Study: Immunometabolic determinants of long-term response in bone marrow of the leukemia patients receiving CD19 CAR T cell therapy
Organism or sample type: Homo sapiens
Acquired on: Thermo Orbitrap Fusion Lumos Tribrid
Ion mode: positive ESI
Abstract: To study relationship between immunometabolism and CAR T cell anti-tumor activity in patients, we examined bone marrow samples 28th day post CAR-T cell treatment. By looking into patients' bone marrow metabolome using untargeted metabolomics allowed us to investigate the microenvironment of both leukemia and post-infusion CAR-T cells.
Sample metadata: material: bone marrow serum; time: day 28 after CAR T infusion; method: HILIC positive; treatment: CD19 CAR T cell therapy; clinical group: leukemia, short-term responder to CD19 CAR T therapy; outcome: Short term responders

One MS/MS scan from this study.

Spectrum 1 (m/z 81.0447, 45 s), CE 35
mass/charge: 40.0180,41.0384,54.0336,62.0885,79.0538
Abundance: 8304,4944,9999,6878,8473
Ion formula C4H5N2+; adduct and structure open. Confidence 0.99.
Assigned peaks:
- 40.0180 C2H2N+ loss of C2H3N
- 41.0384 C3H5+ loss of CN2
- 54.0336 C3H4N+ loss of HCN
